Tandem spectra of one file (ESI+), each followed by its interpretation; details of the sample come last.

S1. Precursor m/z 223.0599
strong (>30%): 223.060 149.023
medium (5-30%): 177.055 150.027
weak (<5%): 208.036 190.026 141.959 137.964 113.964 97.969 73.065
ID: The ion is C11H11O5+. (p = 1.00). RT = 7.4 min.
Fragment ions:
- 149.023: C8H5O3+ (loss of C3H6O2)
- 177.055: C10H9O3+ (loss of CH2O2)
- 223.060: C11H11O5+ precursor

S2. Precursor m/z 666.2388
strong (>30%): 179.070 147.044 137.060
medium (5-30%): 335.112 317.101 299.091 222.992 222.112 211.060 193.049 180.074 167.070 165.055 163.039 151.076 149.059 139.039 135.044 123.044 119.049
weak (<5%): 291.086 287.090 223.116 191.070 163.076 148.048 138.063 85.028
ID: Ion C31H40NO15+, likely [M+NH4]+ of C31H36O15; structure open. (p = 0.96). RT = 7.6 min.
Fragment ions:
- 119.049: C8H7O+
- 123.044: C7H7O2+
- 135.044: C8H7O2+
- 137.060: C8H9O2+
- 139.039: C7H7O3+
- 147.044: C9H7O2+
- 149.059: C9H9O2+
- 151.076: C9H11O2+
- 163.039: C9H7O3+
- 165.055: C9H9O3+
- 167.070: C9H11O3+
- 179.070: C10H11O3+
- 193.049: C10H9O4+
- 211.060: C10H11O5+
- 222.112: C12H16NO3+
- 222.992: C2H7O12+
- 299.091: C17H15O5+
- 317.101: C17H17O6+
- 335.112: C17H19O7+

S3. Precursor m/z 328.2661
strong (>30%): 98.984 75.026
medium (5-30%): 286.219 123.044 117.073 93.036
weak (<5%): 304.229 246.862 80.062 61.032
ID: Unknown. RT = 6.4 min

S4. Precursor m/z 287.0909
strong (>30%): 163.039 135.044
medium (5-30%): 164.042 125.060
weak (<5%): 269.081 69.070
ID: Ion C16H15O5+, likely [M+H]+ of C16H14O5; structure open. (p = 0.91). RT = 6.4 min.
Fragment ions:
- 125.060: C7H9O2+ (loss of C9H6O3)
- 135.044: C8H7O2+ (loss of C8H8O3)
- 163.039: C9H7O3+ (loss of C7H8O2)

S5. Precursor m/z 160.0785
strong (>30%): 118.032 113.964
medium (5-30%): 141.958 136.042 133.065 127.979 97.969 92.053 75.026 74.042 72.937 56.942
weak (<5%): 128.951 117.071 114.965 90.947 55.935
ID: No annotation. RT = 6.6 min

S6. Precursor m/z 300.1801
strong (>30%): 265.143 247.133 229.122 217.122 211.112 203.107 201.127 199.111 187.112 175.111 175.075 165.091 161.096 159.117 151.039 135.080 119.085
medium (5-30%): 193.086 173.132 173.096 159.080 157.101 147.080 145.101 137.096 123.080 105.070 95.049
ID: Ion C15H26NO5+, likely [M+NH4]+ of C15H22O5; structure open. (p = 0.99). RT = 7.4 min.
Fragment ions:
- 95.049: C6H7O+
- 105.070: C8H9+ (loss of C7H17NO5)
- 119.085: C9H11+ (loss of C6H15NO5)
- 123.080: C8H11O+ (loss of C7H15NO4)
- 135.080: C9H11O+ (loss of C6H15NO4)
- 137.096: C9H13O+ (loss of C6H13NO4)
- 145.101: C11H13+ (loss of C4H13NO5)
- 147.080: C10H11O+ (loss of C5H15NO4)
- 151.039: C8H7O3+ (loss of C7H19NO2)
- 157.101: C12H13+ (loss of C3H13NO5)
- 159.080: C11H11O+ (loss of C4H15NO4)
- 159.117: C12H15+ (loss of C3H11NO5)
- 161.096: C11H13O+ (loss of C4H13NO4)
- 165.091: C10H13O2+ (loss of C5H13NO3)
- 173.096: C12H13O+ (loss of C3H13NO4)
- 173.132: C13H17+ (loss of C2H9NO5)
- 175.111: C12H15O+ (loss of C3H11NO4)
- 187.112: C13H15O+ (loss of C2H11NO4)
- 199.111: C14H15O+ (loss of CH11NO4)
- 201.127: C14H17O+ (loss of CH9NO4)
- 203.107: C13H15O2+ (loss of C2H11NO3)
- 211.112: C15H15O+ (loss of H11NO4)
- 217.122: C14H17O2+ (loss of CH9NO3)
- 229.122: C15H17O2+ (loss of H9NO3)
- 247.133: C15H19O3+ (loss of 2 H2O + NH3)
- 265.143: C15H21O4+ (loss of H2O + NH3)

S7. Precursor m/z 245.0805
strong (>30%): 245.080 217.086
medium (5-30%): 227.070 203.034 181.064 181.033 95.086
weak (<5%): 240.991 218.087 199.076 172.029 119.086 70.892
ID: The ion is C14H13O4+. (p = 0.99). RT = 6.5 min.
Fragment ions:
- 181.064: C13H9O+ (loss of CH2O2 + H2O)
- 199.076: C13H11O2+ (loss of CH2O2)
- 203.034: C11H7O4+ (loss of C3H6)
- 217.086: C13H13O3+ (loss of CO)
- 227.070: C14H11O3+ (loss of H2O)
- 245.080: C14H13O4+ precursor

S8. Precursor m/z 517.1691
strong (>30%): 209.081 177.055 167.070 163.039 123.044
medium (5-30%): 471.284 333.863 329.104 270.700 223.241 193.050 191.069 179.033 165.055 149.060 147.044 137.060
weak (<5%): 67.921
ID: Ion C26H29O11+, likely [M+H]+ of C26H28O11; structure open. (p = 0.96). RT = 7.5 min.
Fragment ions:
- 123.044: C7H7O2+
- 137.060: C8H9O2+
- 147.044: C9H7O2+
- 149.060: C9H9O2+
- 163.039: C9H7O3+
- 165.055: C9H9O3+
- 167.070: C9H11O3+
- 177.055: C10H9O3+
- 179.033: C9H7O4+
- 191.069: C11H11O3+
- 193.050: C10H9O4+
- 209.081: C11H13O4+
- 329.104: C18H17O6+ (loss of C8H12O5)

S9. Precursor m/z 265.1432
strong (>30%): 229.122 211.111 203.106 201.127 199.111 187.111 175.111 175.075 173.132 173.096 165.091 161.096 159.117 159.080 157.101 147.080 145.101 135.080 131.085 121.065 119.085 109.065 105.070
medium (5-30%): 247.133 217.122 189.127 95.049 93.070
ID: The ion is C15H21O4+. (p = 1.00). RT = 7.6 min.
Fragment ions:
- 93.070: C7H9+ (loss of C8H12O4)
- 95.049: C6H7O+ (loss of C9H14O3)
- 105.070: C8H9+ (loss of C7H12O4)
- 109.065: C7H9O+ (loss of C8H12O3)
- 119.085: C9H11+ (loss of C6H10O4)
- 121.065: C8H9O+ (loss of C7H12O3)
- 131.085: C10H11+ (loss of C5H10O4)
- 135.080: C9H11O+ (loss of C6H10O3)
- 145.101: C11H13+ (loss of C4H8O4)
- 147.080: C10H11O+ (loss of C5H10O3)
- 157.101: C12H13+ (loss of C3H8O4)
- 159.080: C11H11O+ (loss of C4H10O3)
- 159.117: C12H15+ (loss of C3H6O4)
- 161.096: C11H13O+ (loss of C4H8O3)
- 165.091: C10H13O2+ (loss of C5H8O2)
- 173.096: C12H13O+ (loss of C3H8O3)
- 173.132: C13H17+ (loss of C2H4O4)
- 175.075: C11H11O2+ (loss of C4H10O2)
- 175.111: C12H15O+ (loss of C3H6O3)
- 187.111: C13H15O+ (loss of C2H6O3)
- 189.127: C13H17O+ (loss of C2H4O3)
- 199.111: C14H15O+ (loss of CH6O3)
- 201.127: C14H17O+ (loss of CH2O2 + H2O)
- 203.106: C13H15O2+ (loss of C2H6O2)
- 211.111: C15H15O+ (loss of 3 H2O)
- 217.122: C14H17O2+ (loss of CH4O2)
- 229.122: C15H17O2+ (loss of 2 H2O)
- 247.133: C15H19O3+ (loss of H2O)

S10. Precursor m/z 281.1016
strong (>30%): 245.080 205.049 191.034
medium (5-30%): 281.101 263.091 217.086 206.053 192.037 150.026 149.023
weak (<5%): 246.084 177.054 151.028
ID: Ion C14H17O6+, likely [M+H]+ of C14H16O6; structure open. Class: Coumarins and derivatives. (p = 0.99). RT = 6.4 min.
Chance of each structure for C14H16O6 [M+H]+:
- 7-hydroxy-6-(1,2,3-trihydroxy-3-methylbutyl)chromen-2-one, CC(C)(O)C(O)C(O)c1cc2ccc(=O)oc2cc1O: 0.11
- 7-hydroxy-3-(1,2,3-trihydroxy-3-methylbutyl)chromen-2-one, CC(C)(O)C(O)C(O)c1cc2ccc(O)cc2oc1=O: 0.11
- none of these: 0.78
Fragment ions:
- 149.023: C8H5O3+ (loss of C6H12O3)
- 191.034: C10H7O4+ (loss of C4H10O2)
- 205.049: C11H9O4+ (loss of C3H8O2)
- 217.086: C13H13O3+ (loss of CH2O2 + H2O)
- 245.080: C14H13O4+ (loss of 2 H2O)
- 263.091: C14H15O5+ (loss of H2O)
- 281.101: C14H17O6+ precursor

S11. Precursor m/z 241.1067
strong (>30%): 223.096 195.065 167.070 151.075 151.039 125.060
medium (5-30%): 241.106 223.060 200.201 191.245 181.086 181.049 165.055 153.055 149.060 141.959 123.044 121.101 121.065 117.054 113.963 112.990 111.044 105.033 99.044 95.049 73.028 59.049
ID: Ion C12H17O5+, likely [M+H]+ of C12H16O5; structure open. (p = 0.94). RT = 7.3 min.
Fragment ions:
- 59.049: C3H7O+ (loss of C9H10O4)
- 73.028: C3H5O2+ (loss of C9H12O3)
- 95.049: C6H7O+ (loss of C6H10O4)
- 99.044: C5H7O2+ (loss of C7H10O3)
- 105.033: C7H5O+ (loss of C5H12O4)
- 111.044: C6H7O2+ (loss of C6H10O3)
- 117.054: C5H9O3+ (loss of C7H8O2)
- 121.065: C8H9O+ (loss of C4H8O4)
- 121.101: C9H13+ (loss of C3H4O5)
- 123.044: C7H7O2+ (loss of C5H10O3)
- 125.060: C7H9O2+ (loss of C5H8O3)
- 149.060: C9H9O2+ (loss of C3H8O3)
- 151.039: C8H7O3+ (loss of C4H10O2)
- 151.075: C9H11O2+ (loss of C3H6O3)
- 153.055: C8H9O3+ (loss of C4H8O2)
- 165.055: C9H9O3+ (loss of C3H8O2)
- 167.070: C9H11O3+ (loss of C3H6O2)
- 181.049: C9H9O4+ (loss of C3H8O)
- 181.086: C10H13O3+ (loss of C2H4O2)
- 195.065: C10H11O4+ (loss of C2H6O)
- 223.096: C12H15O4+ (loss of H2O)
- 241.106: C12H17O5+ precursor

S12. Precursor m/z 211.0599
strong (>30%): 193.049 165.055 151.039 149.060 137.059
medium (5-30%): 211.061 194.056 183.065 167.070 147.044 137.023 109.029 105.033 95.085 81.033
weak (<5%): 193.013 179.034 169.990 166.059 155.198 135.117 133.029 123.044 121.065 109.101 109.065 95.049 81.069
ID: Ion C10H11O5+, likely [M+H]+ of C10H10O5; structure open. (p = 0.86). RT = 7.2 min.
Fragment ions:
- 81.033: C5H5O+ (loss of C5H6O4)
- 95.049: C6H7O+ (loss of C4H4O4)
- 95.085: C7H11+ (loss of C3O5)
- 105.033: C7H5O+ (loss of C3H6O4)
- 109.029: C6H5O2+ (loss of C4H6O3)
- 137.023: C7H5O3+ (loss of C3H6O2)
- 137.059: C8H9O2+ (loss of C2H2O3)
- 147.044: C9H7O2+ (loss of CH2O2 + H2O)
- 149.060: C9H9O2+ (loss of CH2O3)
- 151.039: C8H7O3+ (loss of C2H4O2)
- 165.055: C9H9O3+ (loss of CH2O2)
- 167.070: C9H11O3+ (loss of CO2)
- 179.034: C9H7O4+ (loss of CH4O)
- 183.065: C9H11O4+ (loss of CO)
- 193.049: C10H9O4+ (loss of H2O)
- 211.061: C10H11O5+ precursor

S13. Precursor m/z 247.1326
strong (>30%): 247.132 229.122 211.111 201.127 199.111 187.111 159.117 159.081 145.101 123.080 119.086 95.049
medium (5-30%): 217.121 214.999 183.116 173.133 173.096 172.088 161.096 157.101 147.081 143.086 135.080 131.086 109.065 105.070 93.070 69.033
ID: The ion is C15H19O3+. (p = 1.00). RT = 7.5 min.
Fragment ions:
- 69.033: C4H5O+ (loss of C11H14O2)
- 93.070: C7H9+ (loss of C8H10O3)
- 95.049: C6H7O+ (loss of C9H12O2)
- 105.070: C8H9+ (loss of C7H10O3)
- 109.065: C7H9O+ (loss of C8H10O2)
- 119.086: C9H11+ (loss of C6H8O3)
- 123.080: C8H11O+ (loss of C7H8O2)
- 131.086: C10H11+ (loss of C5H8O3)
- 135.080: C9H11O+ (loss of C6H8O2)
- 143.086: C11H11+ (loss of C4H8O3)
- 145.101: C11H13+ (loss of C4H6O3)
- 147.081: C10H11O+ (loss of C5H8O2)
- 157.101: C12H13+ (loss of C3H6O3)
- 159.081: C11H11O+ (loss of C4H8O2)
- 159.117: C12H15+ (loss of C3H4O3)
- 161.096: C11H13O+ (loss of C4H6O2)
- 173.096: C12H13O+ (loss of C3H6O2)
- 173.133: C13H17+ (loss of C2H2O3)
- 183.116: C14H15+ (loss of CH2O2 + H2O)
- 187.111: C13H15O+ (loss of C2H4O2)
- 199.111: C14H15O+ (loss of CH4O2)
- 201.127: C14H17O+ (loss of CH2O2)
- 211.111: C15H15O+ (loss of 2 H2O)
- 217.121: C14H17O2+ (loss of CH2O)
- 229.122: C15H17O2+ (loss of H2O)
- 247.132: C15H19O3+ precursor

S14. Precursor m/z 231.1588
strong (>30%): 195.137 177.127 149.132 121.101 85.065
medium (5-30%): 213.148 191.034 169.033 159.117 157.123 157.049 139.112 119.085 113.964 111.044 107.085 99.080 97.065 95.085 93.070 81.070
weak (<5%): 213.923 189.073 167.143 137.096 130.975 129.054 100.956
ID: Ion C12H23O4+, likely [M+H]+ of C12H22O4; structure open. (p = 0.84). RT = 6.5 min.
Fragment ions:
- 81.070: C6H9+ (loss of C6H14O4)
- 85.065: C5H9O+ (loss of C7H14O3)
- 93.070: C7H9+ (loss of C5H14O4)
- 95.085: C7H11+ (loss of C5H12O4)
- 97.065: C6H9O+ (loss of C6H14O3)
- 99.080: C6H11O+ (loss of C6H12O3)
- 107.085: C8H11+ (loss of C4H12O4)
- 111.044: C6H7O2+ (loss of C6H16O2)
- 119.085: C9H11+ (loss of C3H12O4)
- 121.101: C9H13+ (loss of C3H10O4)
- 137.096: C9H13O+ (loss of C3H10O3)
- 139.112: C9H15O+ (loss of C3H8O3)
- 149.132: C11H17+ (loss of CH6O4)
- 157.123: C9H17O2+ (loss of C3H6O2)
- 159.117: C12H15+ (loss of H8O4)
- 167.143: C11H19O+ (loss of CH2O2 + H2O)
- 177.127: C12H17O+ (loss of 3 H2O)
- 195.137: C12H19O2+ (loss of 2 H2O)
- 213.148: C12H21O3+ (loss of H2O)

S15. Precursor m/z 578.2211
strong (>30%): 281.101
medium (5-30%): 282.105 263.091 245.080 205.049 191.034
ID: Ion C28H36NO12+, likely [2M+NH4]+ of C14H16O6; structure open. Another ion of the same compound would help confirm this. (p = 0.90). RT = 6.6 min.
Fragment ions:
- 191.034: C10H7O4+
- 205.049: C11H9O4+
- 245.080: C14H13O4+
- 263.091: C14H15O5+
- 281.101: C14H17O6+

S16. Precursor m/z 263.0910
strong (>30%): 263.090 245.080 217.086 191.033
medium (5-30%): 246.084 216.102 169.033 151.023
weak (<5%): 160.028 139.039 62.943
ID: The ion is C14H15O5+. (p = 1.00). RT = 6.5 min.
Fragment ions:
- 191.033: C10H7O4+ (loss of C4H8O)
- 217.086: C13H13O3+ (loss of CH2O2)
- 245.080: C14H13O4+ (loss of H2O)
- 263.090: C14H15O5+ precursor

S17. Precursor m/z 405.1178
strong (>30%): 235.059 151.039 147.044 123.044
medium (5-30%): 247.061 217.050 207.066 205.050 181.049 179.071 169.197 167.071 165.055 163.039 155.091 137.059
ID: The ion is C20H21O9+. (p = 1.00). RT = 7.4 min.
Fragment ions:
- 123.044: C7H7O2+
- 137.059: C8H9O2+
- 147.044: C9H7O2+
- 151.039: C8H7O3+
- 163.039: C9H7O3+
- 165.055: C9H9O3+
- 167.071: C9H11O3+
- 179.071: C10H11O3+
- 181.049: C9H9O4+
- 205.050: C11H9O4+
- 207.066: C11H11O4+ (loss of C9H10O5)
- 217.050: C12H9O4+ (loss of C8H12O5)
- 235.059: C12H11O5+ (loss of C8H10O4)
- 247.061: C13H11O5+ (loss of C7H10O4)

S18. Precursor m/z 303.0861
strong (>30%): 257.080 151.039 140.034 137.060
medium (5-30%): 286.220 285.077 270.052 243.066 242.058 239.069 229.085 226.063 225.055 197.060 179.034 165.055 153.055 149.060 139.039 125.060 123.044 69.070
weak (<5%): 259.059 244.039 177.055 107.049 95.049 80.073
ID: Ion C16H15O6+, likely [M+H]+ of C16H14O6; structure open. (p = 0.98). RT = 7.3 min.
Chance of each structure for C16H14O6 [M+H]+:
- ferreirin, COc1ccc(C2COc3cc(O)cc(O)c3C2=O)c(O)c1: 0.06
- 4'-Methoxy-2',3,7-trihydroxyisoflavanone, COc1ccc(C2(O)COc3cc(O)ccc3C2=O)c(O)c1: 0.05
- 2,3',6-Trihydroxy-4'-methoxybenzylcoumaranone, COc1ccc(CC2(O)Oc3cc(O)ccc3C2=O)cc1O: 0.03
- none of these: 0.86
Fragment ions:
- 69.070: C5H9+
- 107.049: C7H7O+ (loss of C9H8O5)
- 123.044: C7H7O2+ (loss of C9H8O4)
- 125.060: C7H9O2+ (loss of C9H6O4)
- 137.060: C8H9O2+ (loss of C8H6O4)
- 139.039: C7H7O3+ (loss of C9H8O3)
- 149.060: C9H9O2+ (loss of C7H6O4)
- 151.039: C8H7O3+ (loss of C8H8O3)
- 153.055: C8H9O3+ (loss of C8H6O3)
- 165.055: C9H9O3+ (loss of C7H6O3)
- 177.055: C10H9O3+ (loss of C6H6O3)
- 179.034: C9H7O4+ (loss of C7H8O2)
- 197.060: C13H9O2+ (loss of C3H6O4)
- 225.055: C14H9O3+ (loss of C2H6O3)
- 229.085: C14H13O3+ (loss of C2H2O3)
- 239.069: C15H11O3+ (loss of CH2O2 + H2O)
- 243.066: C14H11O4+ (loss of C2H4O2)
- 257.080: C15H13O4+ (loss of CH2O2)
- 259.059: C14H11O5+ (loss of C2H4O)
- 285.077: C16H13O5+ (loss of H2O)

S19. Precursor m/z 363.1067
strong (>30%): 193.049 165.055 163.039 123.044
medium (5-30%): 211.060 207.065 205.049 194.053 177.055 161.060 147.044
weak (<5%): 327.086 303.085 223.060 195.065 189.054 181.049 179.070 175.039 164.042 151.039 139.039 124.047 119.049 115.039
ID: The ion is C18H19O8+. (p = 1.00). RT = 6.9 min.
Fragment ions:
- 123.044: C7H7O2+
- 139.039: C7H7O3+
- 147.044: C9H7O2+
- 161.060: C10H9O2+
- 163.039: C9H7O3+
- 165.055: C9H9O3+ (loss of C9H10O5)
- 175.039: C10H7O3+ (loss of C8H12O5)
- 177.055: C10H9O3+ (loss of C8H10O5)
- 179.070: C10H11O3+ (loss of C8H8O5)
- 193.049: C10H9O4+ (loss of C8H10O4)
- 205.049: C11H9O4+ (loss of C7H10O4)
- 207.065: C11H11O4+ (loss of C7H8O4)
- 211.060: C10H11O5+ (loss of C8H8O3)
- 327.086: C18H15O6+ (loss of 2 H2O)

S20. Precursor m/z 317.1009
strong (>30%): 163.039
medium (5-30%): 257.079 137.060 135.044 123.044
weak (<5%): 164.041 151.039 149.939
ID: Ion C17H17O6+, likely [M+H]+ of C17H16O6; structure open. Class: Cinnamic acids and derivatives. (p = 0.93). RT = 7.2 min.
Fragment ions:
- 123.044: C7H7O2+ (loss of C10H10O4)
- 135.044: C8H7O2+ (loss of C9H10O4)
- 137.060: C8H9O2+ (loss of C9H8O4)
- 151.039: C8H7O3+ (loss of C9H10O3)
- 163.039: C9H7O3+ (loss of C8H10O3)
- 257.079: C15H13O4+ (loss of C2H4O2)

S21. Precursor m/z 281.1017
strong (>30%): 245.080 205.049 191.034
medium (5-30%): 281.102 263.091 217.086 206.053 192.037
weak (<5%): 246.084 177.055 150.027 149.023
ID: Ion C14H17O6+, likely [M+H]+ of C14H16O6; structure open. Class: Coumarins and derivatives. (p = 0.99). RT = 6.8 min.
Chance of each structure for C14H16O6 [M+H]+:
- 7-hydroxy-6-(1,2,3-trihydroxy-3-methylbutyl)chromen-2-one, CC(C)(O)C(O)C(O)c1cc2ccc(=O)oc2cc1O: 0.11
- 7-hydroxy-3-(1,2,3-trihydroxy-3-methylbutyl)chromen-2-one, CC(C)(O)C(O)C(O)c1cc2ccc(O)cc2oc1=O: 0.11
- none of these: 0.78
Fragment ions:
- 191.034: C10H7O4+ (loss of C4H10O2)
- 205.049: C11H9O4+ (loss of C3H8O2)
- 217.086: C13H13O3+ (loss of CH2O2 + H2O)
- 245.080: C14H13O4+ (loss of 2 H2O)
- 263.091: C14H15O5+ (loss of H2O)
- 281.102: C14H17O6+ precursor

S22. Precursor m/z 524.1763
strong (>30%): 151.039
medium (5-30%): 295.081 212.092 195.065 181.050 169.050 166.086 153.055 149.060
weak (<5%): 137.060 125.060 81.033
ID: Best ion formula, uncertain: C24H30NO12+. (p = 0.89). RT = 7.6 min.
Fragment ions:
- 125.060: C7H9O2+
- 149.060: C9H9O2+
- 151.039: C8H7O3+
- 153.055: C8H9O3+
- 166.086: C9H12NO2+
- 169.050: C8H9O4+
- 181.050: C9H9O4+
- 195.065: C10H11O4+
- 212.092: C10H14NO4+
- 295.081: C14H15O7+

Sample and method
Organisms in the study include: Bacteria, Fungi
MS platform: Q Exactive Plus
Sample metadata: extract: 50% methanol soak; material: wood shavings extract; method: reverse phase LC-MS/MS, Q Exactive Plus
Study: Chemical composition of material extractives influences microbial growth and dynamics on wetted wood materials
